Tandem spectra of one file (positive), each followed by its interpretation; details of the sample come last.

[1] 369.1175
top: 175.0391 [C10H7O3+] 207.0653 [C11H11O4+]. high: 147.0441 [C9H7O2+]. mid: 81.0335 [C5H5O+] 91.0543 [C7H7+] 119.0492 [C8H7O+] 351.1070 [C17H19O8+ (loss of H2O)]. low: 109.0288 369.1144 [precursor].
Assignment: Composition C17H21O9+; not identified further. Class: Cinnamic acids and derivatives. Estimated probability 1.00. Observed at 153 s.

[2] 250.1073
top: 121.0284 [C7H5O2+] 130.0862 [C6H12NO2+]. high: 84.0809 [C5H10N+]. low: 250.1073 [precursor].
Assignment: C13H16NO4+; most likely C13H15NO4 as [M+H]+. No structure assigned. Estimated probability 0.98. Observed at 153 s.
Ranked candidates for C13H15NO4 [M+H]+: 1-(4-hydroxybenzoyl)piperidine-2-carboxylic acid, O=C(O)C1CCCCN1C(=O)c1ccc(O)cc1: 0.12 | 1-(4-hydroxybenzoyl)-2-methylpyrrolidine-2-carboxylic acid, CC1(C(=O)O)CCCN1C(=O)c1ccc(O)cc1: 0.05 | something else: 0.83

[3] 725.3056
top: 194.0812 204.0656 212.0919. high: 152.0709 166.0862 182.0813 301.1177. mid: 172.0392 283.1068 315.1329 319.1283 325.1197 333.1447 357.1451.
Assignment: No annotation. Observed at 155 s.

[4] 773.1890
top: 163.0391 [C9H7O3+] 329.0653 [C17H13O7+]. high: 299.0552 [C16H11O6+] 353.0648 [C19H13O7+]. mid: 383.0769 [C20H15O8+] 395.0761 [C21H15O8+] 413.0868 [C21H17O9+] 431.0970 [C21H19O10+] 449.1070 [C21H21O11+]. low: 97.0280 135.0439 145.0283 307.0824 339.0867.
Assignment: C36H37O19+; most likely C36H36O19 as [M+H]+. No structure assigned. Class: Flavonoids. Estimated probability 0.99. Observed at 156 s.
Ranked candidates for C36H36O19 [M+H]+: O=C(C=Cc1ccc(O)c(O)c1)OCC1OC(OC2C(c3c(O)cc4oc(-c5ccc(O)c(O)c5)cc(=O)c4c3O)OC(CO)C(O)C2O)C(O)C(O)C1O (in silico): 0.14 | O=C(C=Cc1ccc(O)c(O)c1)OCC1OC(Oc2cc3oc(-c4ccc(O)c(O)c4)cc(=O)c3c(O)c2C2OC(CO)C(O)C(O)C2O)C(O)C(O)C1O (in silico): 0.06 | something else: 0.80

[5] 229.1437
top: 109.1012 [C8H13+]. high: 173.1172 [C9H17O3+ (loss of C3H4O)] 229.1435 [precursor]. mid: 81.0700 [C6H9+] 83.0857 [C6H11+] 91.0541 [C7H7+] 95.0856 [C7H11+] 111.0805 [C7H11O+] 119.0856 [C9H11+] 137.0959 [C9H13O+ (loss of C3H8O3)] 155.1065 [C9H15O2+ (loss of C3H6O2)]. low: 93.0698 103.0391 107.0855.
Assignment: C12H21O4+; most likely C12H20O4 as [M+H]+. No structure assigned. Estimated probability 0.92. Observed at 162 s.

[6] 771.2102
top: 177.0547 [C10H9O3+]. high: 145.0284 [C9H5O2+] 283.0598 [C16H11O5+] 313.0702 [C17H13O6+] 337.0707 [C19H13O6+]. mid: 309.0758 [C18H13O5+] 321.0968 [C16H17O7+] 367.0812 [C20H15O7+] 379.0815 [C21H15O7+] 397.0923 [C21H17O8+] 415.1026 [C21H19O9+] 433.1133 [C21H21O10+]. low: 117.0334 271.0598 339.1067 361.0713.
Assignment: Composition C37H39O18+; not identified further. Class: Flavonoids. Estimated probability 1.00. Observed at 163 s.

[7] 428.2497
top: 85.0285 [C4H5O2+] 97.0285 [C5H5O2+] 127.0390 [C6H7O3+] 145.0496 [C6H9O4+]. high: 115.0390 [C5H7O3+] 133.0495 [C5H9O4+] 163.0600 [C6H11O5+]. mid: 87.0442 [C4H7O2+] 91.0391 [C3H7O3+] 99.0443 [C5H7O2+] 109.0285 [C6H5O2+] 259.0806. low: 241.0712.
Assignment: C18H38NO10+; most likely C18H34O10 as [M+NH4]+. No structure assigned. Class: Fatty Acyls. Estimated probability 1.00. Observed at 163 s.

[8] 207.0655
top: 119.0492 [C8H7O+ (loss of C3H4O3)] 147.0441 [C9H7O2+ (loss of C2H4O2)] 175.0391 [C10H7O3+ (loss of CH4O)]. high: 91.0543 [C7H7+] 207.0654 [precursor]. mid: 119.0855 [C9H11+ (loss of C2O4)] 147.1167 149.0965 161.1325 179.0714 [C10H11O3+ (loss of CO)] 189.1275 192.0418. low: 89.0598 105.0697 133.1009 161.0971.
Assignment: Composition C11H11O4+; not identified further. Class: Cinnamic acids and derivatives. Estimated probability 1.00. Observed at 164 s.

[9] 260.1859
top: 185.1174 [C10H17O3+ (loss of C3H9NO)]. high: 125.0962 [C8H13O+] 167.1067 [C10H15O2+ (loss of C3H11NO2)]. mid: 99.0441 [C5H7O2+] 101.0599 [C5H9O2+] 127.1114 [C8H15O+] 129.0545 [C6H9O3+] 139.1115 [C9H15O+] 149.0963 [C10H13O+]. low: 225.1487.
Assignment: Composition C13H26NO4+; not identified further. Estimated probability 1.00. Observed at 164 s.

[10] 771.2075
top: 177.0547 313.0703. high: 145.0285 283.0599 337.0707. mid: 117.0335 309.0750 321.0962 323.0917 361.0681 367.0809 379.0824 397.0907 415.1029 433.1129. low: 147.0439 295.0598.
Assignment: No annotation. Observed at 165 s.

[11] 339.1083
top: 177.0547 [C10H9O3+]. high: 145.0285 [C9H5O2+]. mid: 81.0337 [C5H5O+] 109.0284 [C6H5O2+] 117.0336 [C8H5O+] 321.0979 [C16H17O7+ (loss of H2O)].
Assignment: Composition C16H19O8+; not identified further. Class: Cinnamic acids and derivatives. Estimated probability 1.00. Observed at 166 s.

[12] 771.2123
top: 177.0547 [C10H9O3+] 313.0703 [C17H13O6+]. high: 145.0285 [C9H5O2+] 283.0600 [C16H11O5+] 337.0706 [C19H13O6+] 367.0816 [C20H15O7+]. mid: 117.0333 [C8H5O+] 271.0596 [C15H11O5+] 295.0601 [C17H11O5+] 309.0758 [C18H13O5+] 361.0720 [C21H13O6+] 379.0823 [C21H15O7+] 397.0918 [C21H17O8+] 415.1025 [C21H19O9+] 433.1121 [C21H21O10+]. low: 321.0975 323.0912 349.0714.
Assignment: Composition C37H39O18+; not identified further. Class: Flavonoids. Estimated probability 1.00. Observed at 166 s.

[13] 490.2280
top: 123.0805 [C8H11O+]. high: 85.0286 [C4H5O2+] 105.0182 [C3H5O4+] 127.0388 [C6H7O3+] 177.0544 [C10H9O3+] 207.1387 [C13H19O2+] 225.1484 [C13H21O3+]. mid: 81.0336 [C5H5O+] 87.0077 [C3H3O3+] 97.0285 [C5H5O2+] 109.0285 [C6H5O2+] 145.0500 [C6H9O4+] 151.1117 [C10H15O+] 152.0708 [C8H10NO2+] 163.0391 [C9H7O3+] 181.1227 [C11H17O2+] 379.0995. low: 189.1282.
Assignment: C22H36NO11+; most likely C22H32O11 as [M+NH4]+. No structure assigned. Estimated probability 0.97. Observed at 170 s.

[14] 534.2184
top: 173.0963 [C12H13O+] 187.1118 [C13H15O+] 215.1069 [C14H15O2+] 233.1174 [C14H17O3+]. high: 105.0699 [C8H9+] 121.0648 [C8H9O+] 133.0649 [C9H9O+] 145.1013 [C11H13+] 159.1169 [C12H15+] 197.0962 [C14H13O+] 205.1226 [C13H17O2+]. mid: 97.0649 [C6H9O+] 125.0598 [C7H9O2+] 143.0704 [C7H11O3+] 159.0803 [C11H11O+] 251.1649 [C15H23O3+] 337.1284 [C17H21O7+] 355.1398 [C17H23O8+].
Assignment: C23H36NO13+; most likely C23H32O13 as [M+NH4]+. No structure assigned. Estimated probability 1.00. Observed at 171 s.

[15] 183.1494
top: 156.1385 [C9H18NO+ (loss of HCN)]. high: 100.0757 [C5H10NO+ (loss of C5H9N)]. mid: 85.0649 [C5H9O+ (loss of C5H10N2)] 183.1493 [precursor].
Assignment: C10H19N2O+; most likely C10H18N2O as [M+H]+. No structure assigned. Estimated probability 0.99. Observed at 172 s.

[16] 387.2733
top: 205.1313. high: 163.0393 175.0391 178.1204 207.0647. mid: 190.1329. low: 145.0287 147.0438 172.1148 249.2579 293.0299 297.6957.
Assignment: No annotation. Observed at 173 s.

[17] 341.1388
top: 137.0597 [C8H9O2+] 187.0754 [C12H11O2+] 323.1280 [C20H19O4+ (loss of H2O)]. high: 189.0910 [C12H13O2+] 217.0862 [C13H13O3+] 263.1068 [C18H15O2+ (loss of C2H6O3)] 279.1015 [C18H15O3+ (loss of C2H6O2)] 291.1013 [C19H15O3+ (loss of CH6O2)] 296.1040 [C18H16O4+•] 311.1274 [C19H19O4+ (loss of CH2O)]. mid: 174.0678 [C11H10O2+•] 175.0756 [C11H11O2+] 199.0753 [C13H11O2+] 231.0806 [C17H11O+] 247.0750 [C17H11O2+ (loss of C3H10O3)] 251.1065 [C17H15O2+ (loss of C3H6O3)] 270.0891 [C16H14O4+•] 276.0779.
Assignment: Composition C20H21O5+; not identified further. Estimated probability 1.00. Observed at 173 s.

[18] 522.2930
top: 177.1638 [C13H21+]. mid: 81.0701 [C6H9+] 95.0856 [C7H11+] 97.0287 [C5H5O2+] 107.0855 [C8H11+] 115.0390 [C5H7O3+] 121.1012 [C9H13+] 133.0496 [C5H9O4+] 149.1326 [C11H17+] 163.0390 [C9H7O3+] 175.1479 [C13H19+] 193.1588 [C13H21O+]. low: 83.0857 85.0286 93.0699 109.1010 135.1167.
Assignment: C24H44NO11+; most likely C24H40O11 as [M+NH4]+. No structure assigned. Estimated probability 0.99. Observed at 176 s.

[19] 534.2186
top: 173.0962 [C12H13O+] 187.1118 [C13H15O+] 215.1069 [C14H15O2+] 233.1174 [C14H17O3+]. high: 105.0699 [C8H9+] 121.0648 [C8H9O+] 133.0648 [C9H9O+] 145.1012 [C11H13+] 197.0961 [C14H13O+] 205.1225 [C13H17O2+]. mid: 125.0596 [C7H9O2+] 143.0705 [C7H11O3+] 159.0806 [C11H11O+] 159.1170 [C12H15+] 169.1014 [C13H13+] 337.1273 [C17H21O7+] 355.1388 [C17H23O8+] 499.1816 [C23H31O12+ (loss of H2O + NH3)].
Assignment: C23H36NO13+; most likely C23H32O13 as [M+NH4]+. No structure assigned. Estimated probability 1.00. Observed at 177 s.

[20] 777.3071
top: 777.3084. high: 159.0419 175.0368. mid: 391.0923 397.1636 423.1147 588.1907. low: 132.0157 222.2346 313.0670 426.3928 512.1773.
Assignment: No confident match or formula. Observed at 178 s.

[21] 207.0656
top: 119.0491 [C8H7O+ (loss of C3H4O3)] 147.0440 [C9H7O2+ (loss of C2H4O2)] 175.0391 [C10H7O3+ (loss of CH4O)]. high: 91.0543 [C7H7+] 207.0653 [precursor]. mid: 95.0856 105.0698 [C8H9+] 107.0856 [C8H11+ (loss of C3O4)] 119.0855 [C9H11+ (loss of C2O4)] 123.0805 [C8H11O+ (loss of C3O3)] 147.1169 149.0962 161.1327 164.0466 179.0702 [C10H11O3+ (loss of CO)] 189.1269 192.0415. low: 157.0400.
Assignment: Composition C11H11O4+; not identified further. Class: Cinnamic acids and derivatives. Estimated probability 1.00. Observed at 178 s.

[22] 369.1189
top: 175.0392 [C10H7O3+] 207.0653 [C11H11O4+]. high: 147.0438 [C9H7O2+]. mid: 81.0339 [C5H5O+] 85.0285 [C4H5O2+] 91.0541 [C7H7+] 109.0284 [C6H5O2+] 119.0494 [C8H7O+] 351.1077 [C17H19O8+ (loss of H2O)].
Assignment: Composition C17H21O9+; not identified further. Class: Cinnamic acids and derivatives. Estimated probability 1.00. Observed at 179 s.

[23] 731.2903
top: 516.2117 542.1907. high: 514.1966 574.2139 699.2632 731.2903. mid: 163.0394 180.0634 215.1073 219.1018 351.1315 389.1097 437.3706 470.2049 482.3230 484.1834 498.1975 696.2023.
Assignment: Not annotated. Observed at 179 s.

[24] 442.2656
top: 85.0286 [C4H5O2+] 97.0285 [C5H5O2+] 145.0496 [C6H9O4+]. high: 115.0390 [C5H7O3+] 127.0390 [C6H7O3+] 133.0496 [C5H9O4+]. mid: 81.0336 87.0442 [C4H7O2+] 91.0391 [C3H7O3+] 99.0440 [C5H7O2+] 109.0285 [C6H5O2+] 163.0602 [C6H11O5+] 223.0606 [C11H11O5+] 241.0706 [C11H13O6+] 259.0806.
Assignment: Neutral formula C19H36O10 ([M+NH4]+); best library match 2-octoxy-6-[[(2S,3R,4S,5R)-3,4,5-trihydroxyoxan-2-yl]oxymethyl]oxane-3,4,5-triol, SMILES CCCCCCCCOC1OC(COC2OCC(O)C(O)C2O)C(O)C(O)C1O. Regioisomers cannot be ruled out by MS2. Belongs to Lipids and lipid-like molecules / Fatty Acyls. Observed at 180 s.

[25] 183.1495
top: 156.1385 [C9H18NO+ (loss of HCN)]. high: 100.0757 [C5H10NO+ (loss of C5H9N)] 113.9638 183.1496 [precursor]. mid: 85.0649 [C5H9O+ (loss of C5H10N2)] 90.9474 131.9743 141.9585 159.9692.
Assignment: C10H19N2O+; most likely C10H18N2O as [M+H]+. No structure assigned. Estimated probability 0.92. Observed at 183 s.

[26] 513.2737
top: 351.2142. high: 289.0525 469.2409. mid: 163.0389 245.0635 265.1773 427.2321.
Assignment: No annotation. Observed at 186 s.

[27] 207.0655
top: 119.0491 [C8H7O+ (loss of C3H4O3)] 147.0440 [C9H7O2+ (loss of C2H4O2)] 175.0390 [C10H7O3+ (loss of CH4O)]. high: 91.0543 [C7H7+] 161.1328 207.0655 [precursor]. mid: 81.0701 95.0855 105.0699 [C8H9+] 107.0855 [C8H11+ (loss of C3O4)] 109.1012 119.0856 [C9H11+ (loss of C2O4)] 121.1011 133.1011 147.1169 165.1273 179.0708 [C10H11O3+ (loss of CO)] 189.1273.
Assignment: Composition C11H11O4+; not identified further. Class: Cinnamic acids and derivatives. Estimated probability 1.00. Observed at 187 s.

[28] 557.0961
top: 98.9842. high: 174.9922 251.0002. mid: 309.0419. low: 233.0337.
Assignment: Not annotated. Observed at 195 s.

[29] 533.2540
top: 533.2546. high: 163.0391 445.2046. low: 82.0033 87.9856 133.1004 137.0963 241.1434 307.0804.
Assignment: Unassigned. Observed at 203 s.

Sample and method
Source: Cucumis melo
Instrument: Q Exactive
Study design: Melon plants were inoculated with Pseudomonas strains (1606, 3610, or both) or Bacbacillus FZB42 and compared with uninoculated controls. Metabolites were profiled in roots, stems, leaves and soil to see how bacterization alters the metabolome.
This injection: material: leaf 1; treatment: uninoculated control
Data set: bacterized plants
Keywords: Bacterized plants
